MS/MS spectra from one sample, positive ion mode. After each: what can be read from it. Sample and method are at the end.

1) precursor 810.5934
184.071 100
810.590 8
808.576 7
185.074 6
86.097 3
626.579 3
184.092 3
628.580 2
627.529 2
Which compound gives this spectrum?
Fragments are those of a phosphatidylcholine. Mass fits PC 38:4, C46H84NO8P, as [M+H]+. Retention 859 s. CE 20.
Peak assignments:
- 184.071 = C5H15NO4P+
- 810.590 = precursor

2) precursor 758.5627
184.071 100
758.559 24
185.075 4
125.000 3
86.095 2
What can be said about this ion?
phosphatidylcholine; PC 34:2; C42H80NO8P; [M+H]+. Retention 859 s. CE 20.
Peak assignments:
- 184.071 = C5H15NO4P+
- 758.559 = precursor

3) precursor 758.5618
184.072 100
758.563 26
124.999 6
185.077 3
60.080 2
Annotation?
Fragments are those of a phosphatidylcholine. Mass fits PC 34:2, C42H80NO8P, as [M+H]+. Only the total of carbons and double bonds is known. Retention 859 s. CE 20.
Peak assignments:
- 124.999 = C2H6O4P+
- 184.072 = C5H15NO4P+
- 758.563 = precursor

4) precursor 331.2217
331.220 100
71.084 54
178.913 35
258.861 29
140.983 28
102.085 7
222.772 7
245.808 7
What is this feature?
Not annotated. Retention 861 s. CE 20.

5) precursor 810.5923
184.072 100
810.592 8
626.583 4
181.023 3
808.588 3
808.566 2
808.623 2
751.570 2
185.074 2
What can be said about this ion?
Lipid: PC 38:4 (C46H84NO8P, [M+H]+). Retention 861 s. CE 20.
Peak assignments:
- 184.072 = C5H15NO4P+
- 810.592 = precursor

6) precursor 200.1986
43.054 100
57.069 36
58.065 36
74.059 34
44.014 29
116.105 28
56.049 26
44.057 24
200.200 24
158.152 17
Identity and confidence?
Ion formula C12H26NO+; adduct and structure open. Estimated probability 0.91. Retention 861 s. CE 20.
Candidates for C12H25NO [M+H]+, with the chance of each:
- 0.11 Dodecanamide, CCCCCCCCCCCC(N)=O
- 0.89 something else
Peak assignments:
- 43.054 = C3H7+ (loss of C9H19NO)
- 56.049 = C3H6N+ (loss of C9H20O)
- 57.069 = C4H9+ (loss of C8H17NO)
- 58.065 = C3H8N+ (loss of C9H18O)
- 74.059 = C3H8NO+ (loss of C9H18)
- 158.152 = C9H20NO+ (loss of C3H6)
- 200.200 = precursor

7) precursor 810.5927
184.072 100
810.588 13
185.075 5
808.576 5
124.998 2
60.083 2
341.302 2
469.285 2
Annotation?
Lipid: PC 38:4 (C46H84NO8P, [M+H]+). Sum composition; the individual chains are not resolved. Retention 863 s. CE 20.
Peak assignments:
- 184.072 = C5H15NO4P+
- 810.588 = precursor

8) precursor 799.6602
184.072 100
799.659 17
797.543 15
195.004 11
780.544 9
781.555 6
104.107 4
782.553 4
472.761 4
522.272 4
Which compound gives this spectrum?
Lipid: SM 41:2;O2 (C46H91N2O6P, [M+H]+). Retention 863 s. CE 20.
Peak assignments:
- 104.107 = C5H14NO+
- 184.072 = C5H15NO4P+
- 195.004 = C5H8O6P+
- 799.659 = precursor

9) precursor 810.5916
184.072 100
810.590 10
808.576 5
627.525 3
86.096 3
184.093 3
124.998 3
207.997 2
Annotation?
Lipid: PC 38:4 (C46H84NO8P, [M+H]+). Only the total of carbons and double bonds is known. Retention 863 s. CE 20.
Peak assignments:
- 184.072 = C5H15NO4P+
- 810.590 = precursor

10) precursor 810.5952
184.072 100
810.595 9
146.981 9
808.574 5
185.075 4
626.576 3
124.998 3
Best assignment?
Ion C46H85NO8P+, likely [M+H]+ of C46H84NO8P; structure open. Likely class: Glycerophospholipids. Estimated probability 0.92. Retention 864 s. CE 20.
Peak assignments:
- 184.072 = C5H15NO4P+
- 810.595 = precursor

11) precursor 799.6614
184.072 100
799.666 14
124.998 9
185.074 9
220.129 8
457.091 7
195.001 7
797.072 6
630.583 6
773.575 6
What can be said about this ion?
Fragments are those of a sphingomyelin. Mass fits SM 41:2;O2, C46H91N2O6P, as [M+H]+. Retention 864 s. CE 20.
Peak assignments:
- 184.072 = C5H15NO4P+
- 799.666 = precursor

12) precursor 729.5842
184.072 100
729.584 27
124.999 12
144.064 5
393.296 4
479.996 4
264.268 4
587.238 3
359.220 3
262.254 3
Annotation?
[M+H]+ of SM 36:2;O2, C41H81N2O6P (rule-based lipid annotation). Only the total of carbons and double bonds is known. Retention 865 s. CE 20.
Peak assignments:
- 124.999 = C2H6O4P+
- 144.064 = C6H10NO3+
- 184.072 = C5H15NO4P+
- 729.584 = precursor

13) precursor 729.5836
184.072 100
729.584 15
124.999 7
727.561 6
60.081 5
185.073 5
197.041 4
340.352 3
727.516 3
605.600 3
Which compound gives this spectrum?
Level 3: SM 36:2;O2 | C41H81N2O6P | [M+H]+. Retention 866 s. CE 20.
Peak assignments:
- 60.081 = C3H10N+
- 124.999 = C2H6O4P+
- 184.072 = C5H15NO4P+
- 729.584 = precursor

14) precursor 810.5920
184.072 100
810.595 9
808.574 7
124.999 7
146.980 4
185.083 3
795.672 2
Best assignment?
Ion C46H85NO8P+, likely [M+H]+ of C46H84NO8P; structure open. Likely class: Glycerophospholipids. Estimated probability 0.93. Retention 866 s. CE 20.
Peak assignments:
- 124.999 = C2H6O4P+
- 184.072 = C5H15NO4P+
- 810.595 = precursor

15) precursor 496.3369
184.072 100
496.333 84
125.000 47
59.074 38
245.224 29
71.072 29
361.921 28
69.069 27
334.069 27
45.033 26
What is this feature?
Level 3: LPC 16:0 | C24H50NO7P | [M+H]+. Retention 866 s. CE 20.
Peak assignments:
- 45.033 = C2H5O+
- 69.069 = C5H9+
- 184.072 = C5H15NO4P+
- 245.224 = C18H29+
- 496.333 = precursor

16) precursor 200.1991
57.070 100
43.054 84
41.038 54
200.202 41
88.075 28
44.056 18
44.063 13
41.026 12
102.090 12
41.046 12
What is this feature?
Ion C12H26NO+, likely [M+H]+ of C12H25NO; structure open. Estimated probability 0.95. Retention 866 s. CE 20.
Candidates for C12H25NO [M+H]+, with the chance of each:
- 0.10 Dodecanamide, CCCCCCCCCCCC(N)=O
- 0.90 something else
Peak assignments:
- 41.038 = C3H5+ (loss of C9H21NO)
- 43.054 = C3H7+ (loss of C9H19NO)
- 57.070 = C4H9+ (loss of C8H17NO)
- 88.075 = C4H10NO+ (loss of C8H16)
- 102.090 = C5H12NO+ (loss of C7H14)
- 200.202 = precursor

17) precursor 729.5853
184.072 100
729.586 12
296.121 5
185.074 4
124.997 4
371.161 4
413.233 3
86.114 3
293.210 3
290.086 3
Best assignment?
[M+H]+ of SM 36:2;O2, C41H81N2O6P (rule-based lipid annotation). Retention 866 s. CE 20.
Peak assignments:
- 124.997 = C4HN2O3+
- 184.072 = C5H15NO4P+
- 729.586 = precursor

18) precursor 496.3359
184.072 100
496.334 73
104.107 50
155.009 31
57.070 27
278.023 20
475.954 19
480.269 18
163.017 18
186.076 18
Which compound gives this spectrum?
Lipid: LPC 16:0 (C24H50NO7P, [M+H]+). The spectrum gives chain length, not branching or attachment site. Retention 867 s. CE 20.
Peak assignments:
- 57.070 = C4H9+
- 104.107 = C5H14NO+
- 155.009 = C3H8O5P+
- 184.072 = C5H15NO4P+
- 496.334 = precursor

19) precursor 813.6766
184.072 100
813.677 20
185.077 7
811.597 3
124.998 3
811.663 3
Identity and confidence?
Fragments are those of a sphingomyelin. Mass fits SM 42:2;O2, C47H93N2O6P, as [M+H]+. Sum composition; the individual chains are not resolved. Retention 867 s. CE 20.
Peak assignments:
- 184.072 = C5H15NO4P+
- 813.677 = precursor

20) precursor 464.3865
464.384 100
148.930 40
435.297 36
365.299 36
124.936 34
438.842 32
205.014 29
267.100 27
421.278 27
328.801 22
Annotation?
No annotation. Retention 868 s. CE 20.

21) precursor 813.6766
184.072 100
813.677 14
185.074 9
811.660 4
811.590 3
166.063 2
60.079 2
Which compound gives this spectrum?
Fragments are those of a sphingomyelin. Mass fits SM 42:2;O2, C47H93N2O6P, as [M+H]+. Retention 868 s. CE 20.
Peak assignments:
- 184.072 = C5H15NO4P+
- 813.677 = precursor

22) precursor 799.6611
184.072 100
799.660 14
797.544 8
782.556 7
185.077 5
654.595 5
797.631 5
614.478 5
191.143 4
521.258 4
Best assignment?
SM 41:2;O2, C46H91N2O6P, [M+H]+; sphingomyelin by its class-specific fragments. Retention 868 s. CE 20.
Peak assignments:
- 184.072 = C5H15NO4P+
- 799.660 = precursor

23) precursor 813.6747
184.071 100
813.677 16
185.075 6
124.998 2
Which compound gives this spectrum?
Level 3: SM 42:2;O2 | C47H93N2O6P | [M+H]+. Retention 869 s. CE 20.
Peak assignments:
- 184.071 = C5H15NO4P+
- 813.677 = precursor

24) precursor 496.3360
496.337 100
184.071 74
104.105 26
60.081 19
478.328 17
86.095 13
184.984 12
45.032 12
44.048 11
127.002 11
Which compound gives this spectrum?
[M+H]+ of LPC 16:0, C24H50NO7P (rule-based lipid annotation). Retention 870 s. CE 20.
Peak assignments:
- 44.048 = C2H6N+
- 45.032 = C2H5O+
- 60.081 = C3H10N+
- 127.002 = C5H3O4+
- 184.071 = C5H15NO4P+
- 184.984 = C3H6O7P+
- 496.337 = precursor

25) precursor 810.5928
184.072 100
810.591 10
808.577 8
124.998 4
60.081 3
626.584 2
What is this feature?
Lipid: PC 38:4 (C46H84NO8P, [M+H]+). Retention 870 s. CE 20.
Peak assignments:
- 184.072 = C5H15NO4P+
- 810.591 = precursor

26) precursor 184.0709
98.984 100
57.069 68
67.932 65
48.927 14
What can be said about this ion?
Ion formula C5H15NO4P+; adduct and structure open. Possibly formed in the source. Estimated probability 0.98. Retention 871 s. CE 20.
Peak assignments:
- 57.069 = C4H9+ (loss of CH6NO4P)
- 98.984 = H4O4P+ (loss of C5H11N)

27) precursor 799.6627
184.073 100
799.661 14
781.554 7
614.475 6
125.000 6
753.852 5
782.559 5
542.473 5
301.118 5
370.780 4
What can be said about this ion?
Fragments are those of a sphingomyelin. Mass fits SM 41:2;O2, C46H91N2O6P, as [M+H]+. Sum composition; the individual chains are not resolved. Retention 871 s. CE 20.
Peak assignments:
- 184.073 = C5H15NO4P+
- 301.118 = C14H22O5P+
- 799.661 = precursor

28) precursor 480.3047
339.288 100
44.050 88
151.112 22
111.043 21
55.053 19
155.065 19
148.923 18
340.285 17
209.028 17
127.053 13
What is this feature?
LPE 18:1, C23H46NO7P, [M+H]+; lysophosphatidylethanolamine by its class-specific fragments. Retention 871 s. CE 20.
Peak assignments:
- 44.050 = C2H6N+
- 55.053 = C4H7+
- 111.043 = C6H7O2+
- 127.053 = C10H7+

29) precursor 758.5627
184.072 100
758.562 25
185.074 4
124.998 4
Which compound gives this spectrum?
[M+H]+ of PC 34:2, C42H80NO8P (rule-based lipid annotation). Retention 871 s. CE 20.
Peak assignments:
- 124.998 = C2H6O4P+
- 184.072 = C5H15NO4P+
- 758.562 = precursor

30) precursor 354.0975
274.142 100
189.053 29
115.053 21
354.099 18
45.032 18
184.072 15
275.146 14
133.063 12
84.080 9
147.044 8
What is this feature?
Ion C16H20NO6S+, likely [M+H]+ of C16H19NO6S; structure open. Estimated probability 0.92. Retention 872 s. CE 20.
Candidates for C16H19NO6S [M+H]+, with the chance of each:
- 0.07 O=C(C=CC=Cc1ccc(O)c(OS(=O)(=O)O)c1)N1CCCCC1 (in silico)
- 0.04 O=C(C=CC=Cc1ccc(OS(=O)(=O)O)c(O)c1)N1CCCCC1 (in silico)
- 0.89 something else
Peak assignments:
- 45.032 = C2H5O+
- 84.080 = C5H10N+
- 115.053 = C9H7+
- 133.063 = C9H9O+
- 184.072 = C9H12O4+•
- 189.053 = C11H9O3+ (loss of C5H11NO3S)
- 274.142 = C16H20NO3+ (loss of SO3)
- 354.099 = precursor

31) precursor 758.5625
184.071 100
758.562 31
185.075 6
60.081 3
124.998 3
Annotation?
PC 34:2, C42H80NO8P, [M+H]+; phosphatidylcholine by its class-specific fragments. Retention 872 s. CE 20.
Peak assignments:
- 184.071 = C5H15NO4P+
- 758.562 = precursor

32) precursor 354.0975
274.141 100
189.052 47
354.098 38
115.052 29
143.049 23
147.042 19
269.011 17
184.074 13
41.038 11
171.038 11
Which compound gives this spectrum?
Ion C16H20NO6S+, likely [M+H]+ of C16H19NO6S; structure open. Estimated probability 0.91. Retention 872 s. CE 20.
Candidates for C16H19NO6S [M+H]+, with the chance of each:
- 0.07 O=C(C=CC=Cc1ccc(O)c(OS(=O)(=O)O)c1)N1CCCCC1 (in silico)
- 0.04 O=C(C=CC=Cc1ccc(OS(=O)(=O)O)c(O)c1)N1CCCCC1 (in silico)
- 0.89 something else
Peak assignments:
- 41.038 = C3H5+
- 143.049 = C10H7O+
- 184.074 = C12H10NO+ (loss of C4H10O5S)
- 189.052 = C11H9O3+ (loss of C5H11NO3S)
- 274.141 = C16H20NO3+ (loss of SO3)
- 354.098 = precursor

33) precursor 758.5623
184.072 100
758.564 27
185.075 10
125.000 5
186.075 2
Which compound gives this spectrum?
phosphatidylcholine; PC 34:2; C42H80NO8P; [M+H]+. Sum composition; the individual chains are not resolved. Retention 873 s. CE 20.
Peak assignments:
- 125.000 = C2H6O4P+
- 184.072 = C5H15NO4P+
- 758.564 = precursor

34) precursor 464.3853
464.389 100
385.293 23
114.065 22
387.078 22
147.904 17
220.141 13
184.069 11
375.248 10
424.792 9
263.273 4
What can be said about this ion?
No confident match or formula. Retention 873 s. CE 20.

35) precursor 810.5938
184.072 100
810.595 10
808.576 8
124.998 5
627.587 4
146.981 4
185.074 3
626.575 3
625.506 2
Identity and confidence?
Ion C46H85NO8P+, likely [M+H]+ of C46H84NO8P; structure open. Likely class: Glycerophospholipids. Estimated probability 0.92. Retention 874 s. CE 20.
Peak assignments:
- 184.072 = C5H15NO4P+
- 627.587 = C39H79O5+ (loss of C7H6NO3P)
- 810.595 = precursor

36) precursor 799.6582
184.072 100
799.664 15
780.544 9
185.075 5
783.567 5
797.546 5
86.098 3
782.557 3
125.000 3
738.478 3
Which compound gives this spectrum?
[M+H]+ of SM 41:2;O2, C46H91N2O6P. Estimated probability 0.95. Retention 874 s. CE 20.
Peak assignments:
- 184.072 = C5H15NO4P+
- 799.664 = precursor

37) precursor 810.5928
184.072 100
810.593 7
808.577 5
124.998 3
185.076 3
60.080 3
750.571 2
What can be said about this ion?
Lipid: PC 38:4 (C46H84NO8P, [M+H]+). Retention 876 s. CE 20.
Peak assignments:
- 184.072 = C5H15NO4P+
- 810.593 = precursor

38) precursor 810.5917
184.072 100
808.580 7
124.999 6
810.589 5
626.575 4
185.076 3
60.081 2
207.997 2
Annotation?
Fragments are those of a phosphatidylcholine. Mass fits PC 38:4, C46H84NO8P, as [M+H]+. Sum composition; the individual chains are not resolved. Retention 877 s. CE 20.
Peak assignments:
- 124.999 = C2H6O4P+
- 184.072 = C5H15NO4P+
- 810.589 = precursor

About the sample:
Sample origin: Homo sapiens
MS platform: Bruker TIMS tof MS
Material: urine
Extract: FASP residue (concentrate)
Sample: chromatography: Reversed phase; Bruker Intensity Solo 1.8 C18-2 (2.1 × 100 mm 1.8 μm 90 Å)
Title: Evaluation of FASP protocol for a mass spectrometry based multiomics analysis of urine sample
